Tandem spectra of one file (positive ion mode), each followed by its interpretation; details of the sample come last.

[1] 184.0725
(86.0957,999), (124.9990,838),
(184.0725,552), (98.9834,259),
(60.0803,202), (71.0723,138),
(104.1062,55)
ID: Composition C5H15NO4P+; not identified further. Possibly formed in the source. Confidence 1.00. Retention time: 13.5 min.
Assigned peaks: m/z 60.0803 C3H10N+ (loss of C2H5O4P) | m/z 86.0957 C5H12N+ (loss of H3PO4) | m/z 98.9834 H4O4P+ (loss of C5H11N) | m/z 104.1062 C5H14NO+ (loss of HPO3) | m/z 124.9990 C2H6O4P+ (loss of C3H9N) | m/z 184.0725 C5H15NO4P+ precursor

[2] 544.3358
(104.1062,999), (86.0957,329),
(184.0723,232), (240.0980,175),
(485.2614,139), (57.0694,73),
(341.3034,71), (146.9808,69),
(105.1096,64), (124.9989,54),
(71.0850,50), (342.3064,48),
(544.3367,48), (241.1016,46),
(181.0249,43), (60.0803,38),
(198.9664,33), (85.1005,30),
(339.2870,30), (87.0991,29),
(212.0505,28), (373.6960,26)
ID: C26H52NO7P, [M+Na]+: LPC 18:1 or an isomer (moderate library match). The chain is known only by its carbons and double bonds. Class: lysophosphatidylcholine. Retention time: 13.5 min.
Assigned peaks: m/z 86.0957 C5H12N+ | m/z 104.1062 C5H14NO+ | m/z 146.9808 C2H5NaO4P+ | m/z 339.2870 C21H39O3+ | m/z 485.2614 C23H43NaO7P+ (loss of C3H9N) | m/z 544.3367 C26H52NNaO7P+ precursor

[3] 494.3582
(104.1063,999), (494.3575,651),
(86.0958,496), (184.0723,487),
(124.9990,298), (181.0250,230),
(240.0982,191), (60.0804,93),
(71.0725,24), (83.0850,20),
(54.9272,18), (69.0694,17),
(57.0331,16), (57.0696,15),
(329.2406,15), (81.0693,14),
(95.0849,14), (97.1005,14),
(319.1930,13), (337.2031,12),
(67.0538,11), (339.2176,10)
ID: [M+H]+ of LPC O-17:1, C25H52NO6P. Confidence 0.98. Retention time: 13.5 min.
Assigned peaks: m/z 60.0804 C3H10N+ | m/z 86.0958 C5H12N+ | m/z 104.1063 C5H14NO+ | m/z 124.9990 C2H6O4P+ | m/z 181.0250 C5H10O5P+ | m/z 184.0723 C5H15NO4P+ | m/z 240.0982 C8H19NO5P+ | m/z 494.3575 C25H53NO6P+ precursor

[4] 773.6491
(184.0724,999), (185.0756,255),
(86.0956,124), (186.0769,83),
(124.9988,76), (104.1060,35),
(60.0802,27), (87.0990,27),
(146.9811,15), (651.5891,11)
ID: Fragments are those of a sphingomyelin. Mass fits SM 39:1;O2, C44H89N2O6P, as [M+H]+. Only the total of carbons and double bonds is known. Retention time: 13.6 min.
Assigned peaks: m/z 86.0956 C5H12N+ | m/z 124.9988 C2H6O4P+ | m/z 184.0724 C5H15NO4P+

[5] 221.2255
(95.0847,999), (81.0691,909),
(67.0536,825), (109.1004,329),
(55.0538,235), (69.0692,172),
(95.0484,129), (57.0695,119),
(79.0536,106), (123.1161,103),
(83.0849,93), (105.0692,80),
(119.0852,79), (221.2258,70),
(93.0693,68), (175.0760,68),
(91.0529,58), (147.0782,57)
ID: Composition C16H29+; not identified further. Confidence 1.00. Retention time: 13.7 min.
Assigned peaks: m/z 55.0538 C4H7+ (loss of C12H22) | m/z 57.0695 C4H9+ (loss of C12H20) | m/z 67.0536 C5H7+ (loss of C11H22) | m/z 69.0692 C5H9+ (loss of C11H20) | m/z 79.0536 C6H7+ (loss of C10H22) | m/z 81.0691 C6H9+ (loss of C10H20) | m/z 83.0849 C6H11+ (loss of C10H18) | m/z 93.0693 C7H9+ (loss of C9H20) | m/z 95.0847 C7H11+ (loss of C9H18) | m/z 109.1004 C8H13+ (loss of C8H16) | m/z 123.1161 C9H15+ (loss of C7H14) | m/z 221.2258 C16H29+ precursor

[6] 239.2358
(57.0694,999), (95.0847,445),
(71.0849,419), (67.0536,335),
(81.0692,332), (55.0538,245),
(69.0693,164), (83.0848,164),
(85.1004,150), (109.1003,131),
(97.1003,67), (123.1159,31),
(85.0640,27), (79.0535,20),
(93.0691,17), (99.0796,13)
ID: Composition C16H31O+; not identified further. Class: Fatty Acyls. Confidence 1.00. Retention time: 13.6 min.
Assigned peaks: m/z 55.0538 C4H7+ (loss of C12H24O) | m/z 57.0694 C4H9+ (loss of C12H22O) | m/z 67.0536 C5H7+ (loss of C11H24O) | m/z 69.0693 C5H9+ (loss of C11H22O) | m/z 71.0849 C5H11+ (loss of C11H20O) | m/z 81.0692 C6H9+ (loss of C10H22O) | m/z 83.0848 C6H11+ (loss of C10H20O) | m/z 85.1004 C6H13+ (loss of C10H18O) | m/z 95.0847 C7H11+ (loss of C9H20O) | m/z 97.1003 C7H13+ (loss of C9H18O) | m/z 109.1003 C8H13+ (loss of C8H18O)

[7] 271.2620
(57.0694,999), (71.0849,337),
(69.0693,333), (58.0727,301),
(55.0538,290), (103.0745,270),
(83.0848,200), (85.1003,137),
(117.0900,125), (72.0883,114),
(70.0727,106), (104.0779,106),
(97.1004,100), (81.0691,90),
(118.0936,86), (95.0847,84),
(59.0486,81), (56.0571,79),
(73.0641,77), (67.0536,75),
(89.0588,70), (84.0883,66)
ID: Likely formula C17H34O2 ([M+H]+, ion C17H35O2+). Class: Fatty Acyls. Confidence 0.99. Retention time: 13.6 min.
Assigned peaks: m/z 55.0538 C4H7+ | m/z 57.0694 C4H9+ | m/z 59.0486 C3H7O+ | m/z 67.0536 C5H7+ | m/z 69.0693 C5H9+ | m/z 71.0849 C5H11+ | m/z 73.0641 C4H9O+ (loss of C13H26O) | m/z 81.0691 C6H9+ (loss of C11H26O2) | m/z 83.0848 C6H11+ (loss of C11H24O2) | m/z 85.1003 C6H13+ (loss of C11H22O2) | m/z 95.0847 C7H11+ (loss of C10H24O2) | m/z 97.1004 C7H13+ (loss of C10H22O2) | m/z 103.0745 C5H11O2+ (loss of C12H24) | m/z 117.0900 C6H13O2+ (loss of C11H22)

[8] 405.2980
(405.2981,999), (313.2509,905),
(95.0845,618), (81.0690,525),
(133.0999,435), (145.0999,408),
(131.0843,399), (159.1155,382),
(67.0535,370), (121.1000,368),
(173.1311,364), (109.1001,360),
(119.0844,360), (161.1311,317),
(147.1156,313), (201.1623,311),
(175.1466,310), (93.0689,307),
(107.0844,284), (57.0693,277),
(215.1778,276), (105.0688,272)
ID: Composition C25H41O4+; not identified further. Class: Glycerolipids. Confidence 1.00. Retention time: 13.5 min.
Assigned peaks: m/z 57.0693 C4H9+ | m/z 67.0535 C5H7+ | m/z 81.0690 C6H9+ | m/z 93.0689 C7H9+ | m/z 95.0845 C7H11+ | m/z 105.0688 C8H9+ | m/z 107.0844 C8H11+ | m/z 109.1001 C8H13+ | m/z 119.0844 C9H11+ | m/z 121.1000 C9H13+ | m/z 131.0843 C10H11+ | m/z 133.0999 C10H13+ | m/z 145.0999 C11H13+ | m/z 147.1156 C11H15+ | m/z 159.1155 C12H15+ | m/z 161.1311 C12H17+ | m/z 173.1311 C13H17+ | m/z 175.1466 C13H19+ | m/z 201.1623 C15H21+ | m/z 215.1778 C16H23+ (loss of C9H18O4) | m/z 313.2509 C22H33O+ (loss of C3H8O3) | m/z 405.2981 C25H41O4+ precursor

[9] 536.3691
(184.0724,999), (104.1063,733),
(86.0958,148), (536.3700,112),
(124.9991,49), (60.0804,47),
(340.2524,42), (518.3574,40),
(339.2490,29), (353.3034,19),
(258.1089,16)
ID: Level 3: LPC 19:1 | C27H54NO7P | [M+H]+. Retention time: 13.5 min.
Assigned peaks: m/z 60.0804 C3H10N+ | m/z 86.0958 C5H12N+ | m/z 104.1063 C5H14NO+ | m/z 124.9991 C2H6O4P+ | m/z 184.0724 C5H15NO4P+ | m/z 518.3574 C27H53NO6P+ (loss of H2O) | m/z 536.3700 C27H55NO7P+ precursor

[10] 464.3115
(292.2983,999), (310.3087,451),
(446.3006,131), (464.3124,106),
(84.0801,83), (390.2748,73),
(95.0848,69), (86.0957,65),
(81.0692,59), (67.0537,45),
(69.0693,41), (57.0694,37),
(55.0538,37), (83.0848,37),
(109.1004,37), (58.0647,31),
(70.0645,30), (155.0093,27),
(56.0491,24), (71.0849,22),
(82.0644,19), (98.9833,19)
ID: Likely formula C23H46NO6P ([M+H]+, ion C23H47NO6P+). Class: Glycerophospholipids. Confidence 0.96. Retention time: 13.5 min.
Assigned peaks: m/z 67.0537 C5H7+ | m/z 69.0693 C5H9+ | m/z 81.0692 C6H9+ | m/z 84.0801 C5H10N+ | m/z 86.0957 C5H12N+ | m/z 95.0848 C7H11+ | m/z 292.2983 C20H38N+ (loss of C3H9O6P) | m/z 310.3087 C20H40NO+ (loss of C3H7O5P) | m/z 390.2748 C20H41NO4P+ (loss of C3H6O2) | m/z 446.3006 C23H45NO5P+ (loss of H2O) | m/z 464.3124 C23H47NO6P+ precursor
Candidates for C23H46NO6P [M+H]+, with the chance of each: CCCCCC=CCC=CCCCCCCCCNCCOP(=O)(O)OCC(O)CO (in silico) (0.13) | other (0.87)

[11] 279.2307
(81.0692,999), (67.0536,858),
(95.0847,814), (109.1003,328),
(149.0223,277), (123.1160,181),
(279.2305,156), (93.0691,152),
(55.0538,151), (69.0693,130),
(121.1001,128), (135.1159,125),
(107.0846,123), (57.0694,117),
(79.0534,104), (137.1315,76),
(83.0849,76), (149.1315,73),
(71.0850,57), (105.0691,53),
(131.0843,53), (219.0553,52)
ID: Composition C18H31O2+; not identified further. Class: Fatty Acyls. Confidence 1.00. Retention time: 13.5 min.
Assigned peaks: m/z 55.0538 C4H7+ | m/z 57.0694 C4H9+ | m/z 67.0536 C5H7+ | m/z 69.0693 C5H9+ | m/z 71.0850 C5H11+ | m/z 79.0534 C6H7+ | m/z 81.0692 C6H9+ (loss of C12H22O2) | m/z 83.0849 C6H11+ (loss of C12H20O2) | m/z 93.0691 C7H9+ (loss of C11H22O2) | m/z 95.0847 C7H11+ (loss of C11H20O2) | m/z 105.0691 C8H9+ (loss of C10H22O2) | m/z 107.0846 C8H11+ (loss of C10H20O2) | m/z 109.1003 C8H13+ (loss of C10H18O2) | m/z 121.1001 C9H13+ (loss of C9H18O2) | m/z 123.1160 C9H15+ (loss of C9H16O2) | m/z 131.0843 C10H11+ (loss of C8H20O2) | m/z 135.1159 C10H15+ (loss of C8H16O2) | m/z 137.1315 C10H17+ (loss of C8H14O2) | m/z 149.1315 C11H17+ (loss of C7H14O2) | m/z 279.2305 C18H31O2+ precursor

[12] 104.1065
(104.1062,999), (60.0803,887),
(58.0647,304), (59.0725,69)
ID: Composition C5H14NO+; not identified further. Class: Organonitrogen compounds. Possibly formed in the source. Confidence 1.00. Retention time: 13.6 min.
Assigned peaks: m/z 58.0647 C3H8N+ (loss of C2H6O) | m/z 60.0803 C3H10N+ (loss of C2H4O) | m/z 104.1062 C5H14NO+ precursor

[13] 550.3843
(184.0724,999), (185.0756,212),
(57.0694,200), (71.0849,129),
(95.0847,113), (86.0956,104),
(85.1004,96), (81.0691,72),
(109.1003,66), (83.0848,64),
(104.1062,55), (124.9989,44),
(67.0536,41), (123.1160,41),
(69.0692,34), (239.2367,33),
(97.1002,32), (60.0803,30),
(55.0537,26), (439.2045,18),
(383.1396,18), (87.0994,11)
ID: [M+H]+ of LPC 20:1, C28H56NO7P (rule-based lipid annotation). Retention time: 13.6 min.
Assigned peaks: m/z 57.0694 C4H9+ | m/z 67.0536 C5H7+ | m/z 71.0849 C5H11+ | m/z 81.0691 C6H9+ | m/z 83.0848 C6H11+ | m/z 85.1004 C6H13+ | m/z 86.0956 C5H12N+ | m/z 95.0847 C7H11+ | m/z 104.1062 C5H14NO+ | m/z 109.1003 C8H13+ | m/z 123.1160 C9H15+ | m/z 124.9989 C2H6O4P+ | m/z 184.0724 C5H15NO4P+

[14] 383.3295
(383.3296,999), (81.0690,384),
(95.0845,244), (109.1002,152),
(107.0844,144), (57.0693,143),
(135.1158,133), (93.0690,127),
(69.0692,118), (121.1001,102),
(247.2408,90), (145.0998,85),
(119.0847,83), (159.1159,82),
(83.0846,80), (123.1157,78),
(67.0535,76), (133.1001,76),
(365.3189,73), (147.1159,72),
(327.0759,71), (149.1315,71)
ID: Composition C27H43O+; not identified further. Class: Steroids and steroid derivatives. Confidence 1.00. Retention time: 13.5 min.
Assigned peaks: m/z 57.0693 C4H9+ | m/z 67.0535 C5H7+ | m/z 69.0692 C5H9+ | m/z 81.0690 C6H9+ | m/z 83.0846 C6H11+ | m/z 93.0690 C7H9+ | m/z 95.0845 C7H11+ | m/z 107.0844 C8H11+ | m/z 109.1002 C8H13+ | m/z 119.0847 C9H11+ | m/z 121.1001 C9H13+ | m/z 123.1157 C9H15+ | m/z 133.1001 C10H13+ | m/z 135.1158 C10H15+ | m/z 145.0998 C11H13+ | m/z 147.1159 C11H15+ | m/z 149.1315 C11H17+ | m/z 159.1159 C12H15+ | m/z 247.2408 C18H31+ (loss of C9H12O) | m/z 383.3296 C27H43O+ precursor

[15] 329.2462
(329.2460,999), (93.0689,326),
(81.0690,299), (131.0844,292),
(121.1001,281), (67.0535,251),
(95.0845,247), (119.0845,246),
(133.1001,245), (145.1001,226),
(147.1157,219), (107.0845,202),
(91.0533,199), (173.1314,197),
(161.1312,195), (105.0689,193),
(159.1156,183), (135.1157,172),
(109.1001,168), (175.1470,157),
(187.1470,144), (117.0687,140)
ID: Composition C22H33O2+; not identified further. Class: Fatty Acyls. Confidence 1.00. Retention time: 13.7 min.
Assigned peaks: m/z 67.0535 C5H7+ | m/z 81.0690 C6H9+ | m/z 91.0533 C7H7+ | m/z 93.0689 C7H9+ | m/z 95.0845 C7H11+ | m/z 105.0689 C8H9+ | m/z 107.0845 C8H11+ | m/z 109.1001 C8H13+ | m/z 117.0687 C9H9+ | m/z 119.0845 C9H11+ | m/z 121.1001 C9H13+ | m/z 131.0844 C10H11+ (loss of C12H22O2) | m/z 133.1001 C10H13+ (loss of C12H20O2) | m/z 135.1157 C10H15+ (loss of C12H18O2) | m/z 145.1001 C11H13+ (loss of C11H20O2) | m/z 147.1157 C11H15+ (loss of C11H18O2) | m/z 159.1156 C12H15+ (loss of C10H18O2) | m/z 161.1312 C12H17+ (loss of C10H16O2) | m/z 173.1314 C13H17+ (loss of C9H16O2) | m/z 175.1470 C13H19+ (loss of C9H14O2) | m/z 187.1470 C14H19+ (loss of C8H14O2) | m/z 329.2460 C22H33O2+ precursor

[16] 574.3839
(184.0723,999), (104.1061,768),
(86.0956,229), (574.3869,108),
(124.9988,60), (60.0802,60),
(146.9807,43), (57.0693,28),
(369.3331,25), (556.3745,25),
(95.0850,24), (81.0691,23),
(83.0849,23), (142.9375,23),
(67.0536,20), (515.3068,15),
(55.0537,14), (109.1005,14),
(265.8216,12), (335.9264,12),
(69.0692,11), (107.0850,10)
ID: Likely formula C30H56NO7P ([M+H]+, ion C30H57NO7P+). Class: Glycerophospholipids. Confidence 0.97. Retention time: 13.6 min.
Assigned peaks: m/z 60.0802 C3H10N+ | m/z 86.0956 C5H12N+ | m/z 104.1061 C5H14NO+ | m/z 124.9988 C2H6O4P+ | m/z 184.0723 C5H15NO4P+ | m/z 574.3869 C30H57NO7P+ precursor

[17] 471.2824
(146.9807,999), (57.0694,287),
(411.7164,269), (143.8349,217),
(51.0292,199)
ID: Composition C23H45NaO6P+; not identified further. Another ion of the same compound would help confirm this. Confidence 0.94. Retention time: 13.6 min.
Assigned peaks: m/z 57.0694 C4H9+ | m/z 146.9807 C2H5NaO4P+

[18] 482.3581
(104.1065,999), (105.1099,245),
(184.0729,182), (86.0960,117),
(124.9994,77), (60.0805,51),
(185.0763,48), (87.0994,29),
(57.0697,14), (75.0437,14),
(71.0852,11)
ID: C24H52NO6P, seen as [M+H]+: LPC O-16:0. Class: ether lysophosphatidylcholine. Retention time: 13.5 min.
Assigned peaks: m/z 57.0697 C4H9+ | m/z 60.0805 C3H10N+ | m/z 71.0852 C5H11+ | m/z 75.0437 C3H7O2+ | m/z 86.0960 C5H12N+ | m/z 104.1065 C5H14NO+ | m/z 124.9994 C2H6O4P+ | m/z 184.0729 C5H15NO4P+

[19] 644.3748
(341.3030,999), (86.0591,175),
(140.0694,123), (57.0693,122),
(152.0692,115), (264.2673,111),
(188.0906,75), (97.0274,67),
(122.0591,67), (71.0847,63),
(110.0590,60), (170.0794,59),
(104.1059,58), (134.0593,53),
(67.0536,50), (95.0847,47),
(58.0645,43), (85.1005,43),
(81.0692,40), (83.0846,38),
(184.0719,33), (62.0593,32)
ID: Composition C29H59NO12P+; not identified further. Class: Glycerophospholipids. Confidence 0.99. Retention time: 13.6 min.
Assigned peaks: m/z 57.0693 C4H9+ | m/z 58.0645 C3H8N+ | m/z 67.0536 C5H7+ | m/z 71.0847 C5H11+ | m/z 81.0692 C6H9+ | m/z 85.1005 C6H13+ | m/z 86.0591 C4H8NO+ | m/z 95.0847 C7H11+ | m/z 97.0274 C5H5O2+ | m/z 104.1059 C5H14NO+ | m/z 110.0590 C6H8NO+ | m/z 122.0591 C7H8NO+ | m/z 134.0593 C8H8NO+ | m/z 140.0694 C7H10NO2+ | m/z 152.0692 C8H10NO2+ | m/z 170.0794 C8H12NO3+ | m/z 188.0906 C8H14NO4+ | m/z 264.2673 C18H34N+ | m/z 341.3030 C21H41O3+

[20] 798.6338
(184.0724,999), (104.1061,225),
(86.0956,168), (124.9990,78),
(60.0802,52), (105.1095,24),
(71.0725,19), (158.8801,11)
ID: Lipid: PC O-38:3 (C46H88NO7P, [M+H]+). Retention time: 13.6 min.
Assigned peaks: m/z 60.0802 C3H10N+ | m/z 86.0956 C5H12N+ | m/z 104.1061 C5H14NO+ | m/z 124.9990 C2H6O4P+ | m/z 184.0724 C5H15NO4P+

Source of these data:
Organism or sample type: Homo sapiens
Acquired on: Orbitrap Fusion Lumos
Extract: cold ethanol protein precipitation
Method: C18 HSS T3, positive mode
Material: plasma (NIST SRM 1950)
Study: RM 8231 Frozen Human Plasma Suite for Metabolomics (Fusion Lumos)
